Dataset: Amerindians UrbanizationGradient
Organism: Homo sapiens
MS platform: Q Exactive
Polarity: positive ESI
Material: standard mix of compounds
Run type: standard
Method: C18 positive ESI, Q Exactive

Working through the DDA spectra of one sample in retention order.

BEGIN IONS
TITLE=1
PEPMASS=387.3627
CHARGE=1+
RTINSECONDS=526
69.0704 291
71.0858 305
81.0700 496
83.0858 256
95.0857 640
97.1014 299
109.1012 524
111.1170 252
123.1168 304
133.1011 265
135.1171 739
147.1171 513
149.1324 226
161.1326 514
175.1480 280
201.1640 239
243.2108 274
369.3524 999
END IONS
Ion C27H47O+, likely [M+H]+ of C27H46O; structure open.
Fragment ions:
- m/z 369.3524 C27H45+
- m/z 243.2108 C18H27+
- m/z 201.1640 C15H21+
- m/z 175.1480 C13H19+
- m/z 161.1326 C12H17+
- m/z 149.1324 C11H17+
- m/z 147.1171 C11H15+
- m/z 135.1171 C10H15+
- m/z 133.1011 C10H13+
- m/z 123.1168 C9H15+
- m/z 111.1170 C8H15+
- m/z 109.1012 C8H13+
- m/z 97.1014 C7H13+
- m/z 95.0857 C7H11+
- m/z 83.0858 C6H11+
- m/z 81.0700 C6H9+
- m/z 71.0858 C5H11+
- m/z 69.0704 C5H9+
Ranked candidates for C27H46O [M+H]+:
- Cholestan-3-One, CC(C)CCCC(C)C1CCC2C3CCC4CC(=O)CCC4(C)C3CCC12C, p=0.15
- CC(C)CCCC(C)C1CCC2C3CCC4CC(O)CCC45CC35CCC12C, p=0.05
- none of these, p=0.80

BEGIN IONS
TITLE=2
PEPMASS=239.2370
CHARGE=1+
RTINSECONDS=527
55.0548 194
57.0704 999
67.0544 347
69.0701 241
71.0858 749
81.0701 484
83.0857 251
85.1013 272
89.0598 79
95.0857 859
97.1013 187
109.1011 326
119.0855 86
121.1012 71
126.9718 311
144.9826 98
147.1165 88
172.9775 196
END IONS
Ion formula C16H31O+; adduct and structure open.
Fragment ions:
- m/z 121.1012 C9H13+
- m/z 109.1011 C8H13+
- m/z 97.1013 C7H13+
- m/z 95.0857 C7H11+
- m/z 85.1013 C6H13+
- m/z 83.0857 C6H11+
- m/z 81.0701 C6H9+
- m/z 71.0858 C5H11+
- m/z 69.0701 C5H9+
- m/z 67.0544 C5H7+
- m/z 57.0704 C4H9+
- m/z 55.0548 C4H7+

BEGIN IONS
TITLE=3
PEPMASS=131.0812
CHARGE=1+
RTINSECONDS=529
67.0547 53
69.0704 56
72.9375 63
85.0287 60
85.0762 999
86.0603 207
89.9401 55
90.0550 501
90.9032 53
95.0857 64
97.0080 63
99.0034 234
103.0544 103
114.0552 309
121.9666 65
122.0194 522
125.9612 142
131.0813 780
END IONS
Ion formula C5H11N2O2+; adduct and structure open.
Fragment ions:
- m/z 131.0813 C5H11N2O2+ (precursor)
- m/z 114.0552 C5H8NO2+
- m/z 90.0550 C3H8NO2+
- m/z 86.0603 C4H8NO+
- m/z 85.0762 C4H9N2+
- m/z 85.0287 C4H5O2+

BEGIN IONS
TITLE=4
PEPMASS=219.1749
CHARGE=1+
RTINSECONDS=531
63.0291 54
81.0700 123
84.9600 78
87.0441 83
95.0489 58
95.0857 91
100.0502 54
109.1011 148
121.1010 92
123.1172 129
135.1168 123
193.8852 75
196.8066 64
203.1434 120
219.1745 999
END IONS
Ion formula C15H23O+; adduct and structure open.
Fragment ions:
- m/z 219.1745 C15H23O+ (precursor)
- m/z 203.1434 C14H19O+
- m/z 135.1168 C10H15+
- m/z 123.1172 C9H15+
- m/z 121.1010 C9H13+
- m/z 109.1011 C8H13+
- m/z 95.0857 C7H11+
- m/z 95.0489 C6H7O+
- m/z 81.0700 C6H9+
Ranked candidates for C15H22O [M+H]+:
- beta-Sinensal, C=CC(=C)CCC=C(C)CCC=C(C)C=O, p=0.36
- CC1(C)CCC=C(C2CC=C(C=O)CC2)C1, p=0.12
- alpha-Sinensal, C=CC(C)=CCC=C(C)CCC=C(C)C=O, p=0.09
- none of these, p=0.43

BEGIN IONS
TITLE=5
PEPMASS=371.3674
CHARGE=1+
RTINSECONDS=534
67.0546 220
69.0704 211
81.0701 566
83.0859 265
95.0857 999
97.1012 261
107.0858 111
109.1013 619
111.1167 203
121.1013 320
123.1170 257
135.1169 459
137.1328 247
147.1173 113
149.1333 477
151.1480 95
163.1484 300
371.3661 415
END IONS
Ion formula C27H47+; adduct and structure open. Class: Steroids and steroid derivatives.
Fragment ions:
- m/z 371.3661 C27H47+ (precursor)
- m/z 163.1484 C12H19+
- m/z 151.1480 C11H19+
- m/z 149.1333 C11H17+
- m/z 147.1173 C11H15+
- m/z 137.1328 C10H17+
- m/z 135.1169 C10H15+
- m/z 123.1170 C9H15+
- m/z 121.1013 C9H13+
- m/z 111.1167 C8H15+
- m/z 109.1013 C8H13+
- m/z 107.0858 C8H11+
- m/z 97.1012 C7H13+
- m/z 95.0857 C7H11+
- m/z 83.0859 C6H11+
- m/z 81.0701 C6H9+
- m/z 69.0704 C5H9+
- m/z 67.0546 C5H7+

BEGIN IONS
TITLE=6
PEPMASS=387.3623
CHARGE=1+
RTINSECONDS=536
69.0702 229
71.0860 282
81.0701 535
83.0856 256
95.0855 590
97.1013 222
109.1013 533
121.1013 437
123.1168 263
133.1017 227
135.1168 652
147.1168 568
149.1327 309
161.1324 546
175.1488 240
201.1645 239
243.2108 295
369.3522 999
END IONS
Ion C27H47O+, likely [M+H]+ of C27H46O; structure open.
Fragment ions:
- m/z 369.3522 C27H45+
- m/z 243.2108 C18H27+
- m/z 201.1645 C15H21+
- m/z 175.1488 C13H19+
- m/z 161.1324 C12H17+
- m/z 149.1327 C11H17+
- m/z 147.1168 C11H15+
- m/z 135.1168 C10H15+
- m/z 133.1017 C10H13+
- m/z 123.1168 C9H15+
- m/z 121.1013 C9H13+
- m/z 109.1013 C8H13+
- m/z 97.1013 C7H13+
- m/z 95.0855 C7H11+
- m/z 83.0856 C6H11+
- m/z 81.0701 C6H9+
- m/z 71.0860 C5H11+
- m/z 69.0702 C5H9+
Ranked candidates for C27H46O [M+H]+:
- Cholestan-3-One, CC(C)CCCC(C)C1CCC2C3CCC4CC(=O)CCC4(C)C3CCC12C, p=0.15
- CC(C)CCCC(C)C1CCC2C3CCC4CC(O)CCC45CC35CCC12C, p=0.05
- none of these, p=0.80

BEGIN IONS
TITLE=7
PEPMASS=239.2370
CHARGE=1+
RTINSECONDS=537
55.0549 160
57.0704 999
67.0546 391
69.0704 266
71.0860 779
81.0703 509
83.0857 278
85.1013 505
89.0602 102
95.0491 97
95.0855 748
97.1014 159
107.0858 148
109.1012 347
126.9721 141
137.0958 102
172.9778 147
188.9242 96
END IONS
Ion formula C16H31O+; adduct and structure open.
Fragment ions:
- m/z 109.1012 C8H13+
- m/z 107.0858 C8H11+
- m/z 97.1014 C7H13+
- m/z 95.0855 C7H11+
- m/z 85.1013 C6H13+
- m/z 83.0857 C6H11+
- m/z 81.0703 C6H9+
- m/z 71.0860 C5H11+
- m/z 69.0704 C5H9+
- m/z 67.0546 C5H7+
- m/z 57.0704 C4H9+
- m/z 55.0549 C4H7+
